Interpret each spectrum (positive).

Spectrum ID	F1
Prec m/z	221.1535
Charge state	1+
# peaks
221.1534|16 C14H21O2+ precursor
203.1792|34
203.1430|11 C14H19O+
194.0925|27
193.1585|31 C13H21O+
181.0719|25
175.1482|20 C13H19+
161.1325|29 C12H17+
149.9955|15
147.1169|34 C11H15+
135.1166|10 C10H15+
135.0076|11
133.1011|24 C10H13+
132.9694|13
123.1164|16 C9H15+
121.1008|18 C9H13+
119.0855|37 C9H11+
116.9969|11
109.1011|22 C8H13+
107.0854|26 C8H11+
105.0697|36 C8H9+
105.0334|100 C7H5O+
95.0855|40 C7H11+
95.0492|12 C6H7O+
93.0699|18 C7H9+
91.0539|14 C7H7+
83.0492|10 C5H7O+
81.0699|48 C6H9+
Interpretation: Best ion formula, uncertain: C14H21O2+. Eluted at 4.7 min.

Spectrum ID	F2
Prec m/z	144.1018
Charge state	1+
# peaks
144.1018|100 C7H14NO2+ precursor
135.0076|5
127.0389|12
126.0548|5
122.0191|11
121.9661|10
120.9808|3
102.9702|6
102.0548|4 C4H8NO2+
100.0199|6
99.0997|4
99.0440|48 C5H7O2+
98.0964|80 C6H12N+
98.0600|53 C5H8NO+
90.0196|3
88.0232|32
85.0284|16 C4H5O2+
84.9597|24
84.0809|5 C5H10N+
84.0444|4 C4H6NO+
81.0336|4 C5H5O+
79.0180|47 C5H3O+
71.0494|13 C4H7O+
70.0654|8 C4H8N+
70.0128|6
69.0337|7 C4H5O+
57.0339|3
56.9652|8
Interpretation: The ion is C7H14NO2+. Eluted at 5.1 min.

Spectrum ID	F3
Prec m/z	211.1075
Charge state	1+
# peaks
211.1076|100 C10H15N2O3+ precursor
194.0938|1
193.0975|1
168.9460|2
166.0857|1
165.1022|5 C9H13N2O+
164.0818|1
151.0390|4 C8H7O3+
148.1119|2
147.1166|1
133.1009|1
123.0915|2 C7H11N2+
114.0549|7 C5H8NO2+
98.0599|4 C5H8NO+
86.0600|11 C4H8NO+
84.0807|2 C5H10N+
82.0652|1
70.0654|24 C4H8N+
69.0703|1
Interpretation: The ion is C10H15N2O3+. Eluted at 2.0 min.

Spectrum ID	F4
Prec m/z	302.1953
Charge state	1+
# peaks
284.1852|45 C15H26NO4+
256.1904|31 C14H26NO3+
255.2112|8
245.1745|68 C13H25O4+
243.1537|8
238.1797|43 C14H24NO2+
209.1536|100 C13H21O2+
191.1430|38 C13H19O+
181.1591|8 C12H21O+
173.1326|20 C13H17+
163.1479|18 C12H19+
153.0908|10 C9H13O2+
149.1325|40 C11H17+
147.1169|11 C11H15+
139.0752|8 C8H11O2+
135.0801|9 C9H11O+
133.1007|15 C10H13+
121.1011|10 C9H13+
121.0650|9 C8H9O+
115.0752|8 C6H11O2+
109.1013|12 C8H13+
107.0857|14 C8H11+
95.0855|21 C7H11+
93.0699|14 C7H9+
86.0964|10 C5H12N+
85.0284|78 C4H5O2+
81.0700|16 C6H9+
69.0701|11 C5H9+
Interpretation: Lipid: CAR 8:1;O (C15H27NO5, [M+H]+). Eluted at 4.3 min.

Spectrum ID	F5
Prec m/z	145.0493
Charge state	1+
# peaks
145.0494|17 C6H9O4+ precursor
135.0076|3
127.0389|22 C6H7O3+
126.0546|3
122.0192|5
118.0649|3
100.0756|15
99.0995|4
99.0440|100 C5H7O2+
98.0964|38
98.0600|33
86.0600|30
85.0284|25 C4H5O2+
84.9597|9
84.0808|3
84.0444|21
81.0336|9 C5H5O+
71.0494|26 C4H7O+
70.0653|5
69.0338|8 C4H5O+
57.0339|5 C3H5O+
56.0499|3
Interpretation: The ion is C6H9O4+. Eluted at 3.1 min.

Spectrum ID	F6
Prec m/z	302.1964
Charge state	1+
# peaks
302.1954|72 C15H28NO5+ precursor
261.0899|4
243.1355|11
225.1101|10
197.1283|21
172.0425|6
170.0270|4
159.1015|4 C8H15O3+
144.1016|6 C7H14NO2+
141.0909|13 C8H13O2+
138.0549|5 C7H8NO2+
137.0594|4 C8H9O2+
132.1019|9 C6H14NO2+
130.0494|8 C5H8NO3+
129.0658|6
123.0804|21 C8H11O+
97.0648|4 C6H9O+
95.0854|40 C7H11+
86.0964|10 C5H12N+
85.0284|100 C4H5O2+
84.0444|10 C4H6NO+
81.0699|16 C6H9+
61.0400|4
60.0812|22 C3H10N+
Interpretation: CAR 8:1;O, C15H27NO5, [M+H]+; acylcarnitine by its class-specific fragments. Eluted at 1.9 min.

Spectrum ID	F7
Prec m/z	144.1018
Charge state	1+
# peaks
144.1018|64 C7H14NO2+ precursor
135.0074|4
127.0389|24
126.0912|5 C7H12NO+
126.0549|4
116.9971|4
102.9702|6
102.0548|4
99.0440|100 C5H7O2+
98.0964|47 C6H12N+
98.0600|37 C5H8NO+
97.0282|3
85.0284|29 C4H5O2+
84.9597|25
84.0809|3
84.0445|5 C4H6NO+
81.0336|10 C5H5O+
71.0494|26 C4H7O+
70.0654|5 C4H8N+
69.0337|9 C4H5O+
57.0339|5 C3H5O+
55.0183|3
Interpretation: The ion is C7H14NO2+. Eluted at 1.9 min.

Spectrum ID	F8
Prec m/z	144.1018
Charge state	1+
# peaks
144.1018|100 C7H14NO2+ precursor
135.0074|6
127.0389|12
126.0549|5
122.0191|11
121.9660|44
116.9972|4
103.9554|4
102.9703|6
102.0550|4 C4H8NO2+
100.0200|6
99.0996|4
99.0440|51 C5H7O2+
98.0964|77 C6H12N+
98.0600|53 C5H8NO+
88.0231|40
85.0284|17 C4H5O2+
84.9597|25
84.0808|5 C5H10N+
84.0444|4 C4H6NO+
81.0336|5 C5H5O+
79.0180|62 C5H3O+
71.0494|13 C4H7O+
70.0654|7 C4H8N+
70.0128|8
69.0338|7 C4H5O+
62.9293|7
56.9652|11
Interpretation: The ion is C7H14NO2+. Eluted at 5.6 min.

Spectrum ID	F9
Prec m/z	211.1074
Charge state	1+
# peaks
211.1076|100 C10H15N2O3+ precursor
194.0927|2
168.9460|2
164.0819|1
150.9350|1
114.0549|6 C5H8NO2+
98.0600|7 C5H8NO+
86.0600|17 C4H8NO+
70.0654|22 C4H8N+
68.0497|1
Interpretation: The ion is C10H15N2O3+. Class: Carboxylic acids and derivatives. Eluted at 5.5 min.

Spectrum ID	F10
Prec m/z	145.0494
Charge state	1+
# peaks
145.0495|16 C6H9O4+ precursor
135.0075|5
128.0704|3
127.0389|22 C6H7O3+
126.0549|3
122.0191|5
102.9701|5
102.0548|3
100.0756|13
100.0473|3
99.0996|4
99.0440|100 C5H7O2+
98.0964|36
98.0600|30
86.0600|33
85.0284|25 C4H5O2+
84.9597|20
84.0443|4
81.0336|10 C5H5O+
71.0494|27 C4H7O+
70.0653|5
69.0337|7 C4H5O+
57.0339|5 C3H5O+
55.0547|3
Interpretation: The ion is C6H9O4+. Eluted at 2.6 min.

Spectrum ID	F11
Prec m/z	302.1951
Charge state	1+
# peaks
302.1956|91 C15H28NO5+ precursor
285.1230|7
257.1493|10
243.1221|10 C12H19O5+
170.0598|4
159.1021|6 C8H15O3+
159.0916|11
147.0763|10
144.1020|3
141.0910|4
130.0642|4
130.0499|20 C5H8NO3+
129.0655|8
128.1069|4
116.0704|4
111.0804|13 C7H11O+
101.0709|4
99.0804|100 C6H11O+
95.0856|5 C7H11+
85.0284|40 C4H5O2+
84.0808|6 C5H10N+
84.0444|5 C4H6NO+
83.0855|4
81.0700|32 C6H9+
71.0858|4
70.0653|4
60.0812|15 C3H10N+
55.0547|3
Interpretation: [M+H]+ of CAR 8:1;O, C15H27NO5 (rule-based lipid annotation). Eluted at 2.5 min.

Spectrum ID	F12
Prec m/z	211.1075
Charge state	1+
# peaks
211.1075|100 C10H15N2O3+ precursor
194.0927|2
168.9462|1
164.0820|1
147.1169|1
114.0548|6 C5H8NO2+
98.0599|6 C5H8NO+
86.0600|17 C4H8NO+
70.0653|24 C4H8N+
68.0496|1
Interpretation: The ion is C10H15N2O3+. Eluted at 5.0 min.

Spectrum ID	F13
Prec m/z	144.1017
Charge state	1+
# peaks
144.1018|100 C7H14NO2+ precursor
127.0388|20
126.0912|5 C7H12NO+
126.0548|8
122.0192|4
121.9662|4
117.0699|4
102.9702|4
102.0548|5 C4H8NO2+
99.0994|3
99.0439|91 C5H7O2+
98.0963|83 C6H12N+
98.0599|62 C5H8NO+
97.1011|4
88.0231|3
85.0284|27 C4H5O2+
84.9597|11
84.0808|6 C5H10N+
84.0444|8 C4H6NO+
81.0336|9 C5H5O+
79.0180|5 C5H3O+
71.0493|22 C4H7O+
70.0653|8 C4H8N+
69.0337|10 C4H5O+
57.0339|5 C3H5O+
56.0499|4 C3H6N+
55.0547|6 C4H7+
55.0182|3
Interpretation: The ion is C7H14NO2+. Eluted at 3.2 min.

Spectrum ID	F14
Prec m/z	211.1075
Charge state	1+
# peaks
211.1076|100 C10H15N2O3+ precursor
194.0923|1
175.1116|2
165.1271|2
164.0817|1
157.1010|2
151.1116|3
147.1167|7
133.1011|2
123.1167|2 C9H15+
121.1012|2 C9H13+
119.0853|3 C9H11+
114.0548|7 C5H8NO2+
111.0441|1 C6H7O2+
109.0646|1
107.0854|1 C8H11+
105.0697|3 C8H9+
98.0599|6 C5H8NO+
97.0646|1 C6H9O+
95.0855|1 C7H11+
93.0698|1 C7H9+
91.0542|2 C7H7+
86.0600|14 C4H8NO+
81.0699|4 C6H9+
70.0654|22 C4H8N+
69.0701|1 C5H9+
68.0497|1
67.0545|2 C5H7+
Interpretation: C10H15N2O3+; most likely C10H14N2O3 as [M+H]+. No structure assigned. Class: Carboxylic acids and derivatives. Eluted at 4.0 min.
Chance of each structure for C10H14N2O3 [M+H]+: Cyclic-Pro-hyp, O=C1C2CC(O)CN2C(=O)C2CCCN12: 43%; none of these: 57%

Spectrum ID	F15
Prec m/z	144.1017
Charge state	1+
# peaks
144.1018|100 C7H14NO2+ precursor
135.0074|4
127.0389|13
126.0912|4 C7H12NO+
126.0549|5
122.0191|9
121.9661|7
102.9701|4
102.0549|4 C4H8NO2+
100.0200|4
99.0996|3
99.0440|54 C5H7O2+
98.0964|84 C6H12N+
98.0600|50 C5H8NO+
88.0231|17
85.0285|15 C4H5O2+
84.9597|17
84.0808|5 C5H10N+
84.0444|5 C4H6NO+
81.0336|5 C5H5O+
79.0180|27 C5H3O+
71.0494|15 C4H7O+
70.0654|6 C4H8N+
70.0127|3
69.0338|6 C4H5O+
56.9652|5
55.0547|3
55.0183|3
Interpretation: The ion is C7H14NO2+. Eluted at 4.5 min.

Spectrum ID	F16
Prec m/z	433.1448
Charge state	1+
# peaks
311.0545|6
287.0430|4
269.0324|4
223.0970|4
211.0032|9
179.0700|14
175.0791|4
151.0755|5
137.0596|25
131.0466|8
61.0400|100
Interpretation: Not annotated. Eluted at 1.9 min.

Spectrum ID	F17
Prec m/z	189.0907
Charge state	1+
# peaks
189.0904|66 C12H13O2+ precursor
171.0801|22 C12H11O+
162.0990|5
161.0960|100 C11H13O+
147.0802|51 C10H11O+
147.0248|4
145.1006|4 C11H13+
145.0645|23 C10H9O+
143.0854|28 C11H11+
133.1010|17 C10H13+
133.0647|6 C9H9O+
130.0499|9
129.0696|16 C10H9+
129.0548|7
128.0704|4
128.0614|7
121.0282|7 C7H5O2+
119.0854|13 C9H11+
117.0697|9 C9H9+
114.0547|4
111.0438|4
107.0490|25 C7H7O+
105.0698|16 C8H9+
95.0489|10 C6H7O+
91.0541|13 C7H7+
67.0545|6 C5H7+
61.0400|6
55.0182|5 C3H3O+
Interpretation: The ion is C12H13O2+. Eluted at 3.7 min.

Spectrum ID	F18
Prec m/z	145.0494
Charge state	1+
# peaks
145.0495|17 C6H9O4+ precursor
135.0074|5
127.0388|24 C6H7O3+
122.0191|3
116.9970|4
102.9701|4
100.0755|10
99.0996|3
99.0439|100 C5H7O2+
98.0963|25
98.0599|21
86.0600|24
85.0284|27 C4H5O2+
84.9597|18
84.0444|3
81.0336|10 C5H5O+
71.0494|26 C4H7O+
70.0653|3
69.0337|7 C4H5O+
57.0339|5 C3H5O+
55.0183|3
Interpretation: The ion is C6H9O4+. Eluted at 2.0 min.

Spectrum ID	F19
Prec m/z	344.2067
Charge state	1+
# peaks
344.2066|100 C17H30NO6+ precursor
285.1322|8 C14H21O6+
240.1312|3
239.1276|45 C13H19O4+
201.1121|13 C10H17O4+
183.1016|3 C10H15O3+
169.0974|3
168.0655|3
167.1177|3
165.0909|14 C10H13O2+
155.1067|9 C9H15O2+
151.0753|4 C9H11O2+
150.1105|2
149.1071|10
147.0797|3
144.1018|5 C7H14NO2+
137.0960|19 C9H13O+
137.0595|3 C8H9O2+
125.0231|3
119.0853|9 C9H11+
109.1011|32 C8H13+
107.0856|3 C8H11+
95.0853|7 C7H11+
93.0698|5 C7H9+
85.0284|71 C4H5O2+
81.0699|3 C6H9+
67.0545|3 C5H7+
60.0812|15 C3H10N+
Interpretation: [M+H]+ of CAR 10:2;O2, C17H29NO6 (rule-based lipid annotation). Eluted at 2.5 min.

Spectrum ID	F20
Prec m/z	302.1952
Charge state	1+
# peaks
302.1953|100 C15H28NO5+ precursor
285.1153|12
207.1015|9 C12H15O3+
189.0907|20 C12H13O2+
180.1017|29
179.1064|9
161.0961|22 C11H13O+
159.1018|7 C8H15O3+
147.0800|10 C10H11O+
146.0597|6 C9H8NO+
144.1018|8 C7H14NO2+
143.0856|6 C11H11+
141.0910|7 C8H13O2+
133.1011|9 C10H13+
124.0757|7 C7H10NO+
120.0808|16 C8H10N+
119.0855|17 C9H11+
105.0698|7 C8H9+
99.0803|24 C6H11O+
91.0540|6 C7H7+
85.0284|80 C4H5O2+
83.0856|7 C6H11+
81.0699|7 C6H9+
79.0544|6 C6H7+
71.0857|17 C5H11+
61.0400|8
60.0812|23 C3H10N+
55.0547|6 C4H7+
Interpretation: Level 3: CAR 8:1;O | C15H27NO5 | [M+H]+. Eluted at 3.1 min.

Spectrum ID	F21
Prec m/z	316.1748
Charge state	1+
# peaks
316.1754|65 C15H26NO6+ precursor
257.1022|13 C12H17O6+
239.0921|9 C12H15O5+
211.0960|12 C11H15O4+
194.0816|3
173.0806|9 C8H13O4+
155.0704|15 C8H11O3+
149.0598|7 C9H9O2+
144.1023|5 C7H14NO2+
137.0597|52 C8H9O2+
127.0755|6 C7H11O2+
109.0647|19 C7H9O+
105.0335|3
93.0699|4 C7H9+
86.0318|6
85.0285|100 C4H5O2+
81.0700|8 C6H9+
74.0967|16 C4H12N+
73.0843|3
72.0810|12 C4H10N+
61.0401|4
60.0812|18 C3H10N+
Interpretation: Level 3: CAR 8:2;O2 | C15H25NO6 | [M+H]+. Only the carbons, unsaturation and extra oxygens of the chain are known. Eluted at 1.8 min.

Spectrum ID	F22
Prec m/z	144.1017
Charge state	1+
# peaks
144.1018|100 C7H14NO2+ precursor
135.0075|4
127.0388|18
126.0911|5 C7H12NO+
126.0549|7
122.0191|9
121.9661|5
102.9702|5
102.0548|4 C4H8NO2+
100.0198|4
99.0997|3
99.0440|67 C5H7O2+
98.0963|81 C6H12N+
98.0600|55 C5H8NO+
88.0231|14
85.0284|18 C4H5O2+
84.9597|18
84.0808|4 C5H10N+
84.0444|5 C4H6NO+
81.0335|6 C5H5O+
79.0179|18 C5H3O+
71.0494|16 C4H7O+
70.0654|8 C4H8N+
69.0337|8 C4H5O+
57.0340|3 C3H5O+
56.9652|3
56.0500|3
55.0547|3
Interpretation: The ion is C7H14NO2+. Eluted at 4.0 min.

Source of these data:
Species: Homo sapiens
Mass spectrometer: Q Exactive
Study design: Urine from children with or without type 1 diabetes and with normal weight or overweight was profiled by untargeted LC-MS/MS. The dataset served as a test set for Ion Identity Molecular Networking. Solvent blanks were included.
Run details: clinical group: type 1 diabetes, overweight; method: C18 RP-UHPLC, positive mode, Q Exactive; material: urine
Data set: IIN - Seed Urine Data
Tags: Urine, Diabetes, Human
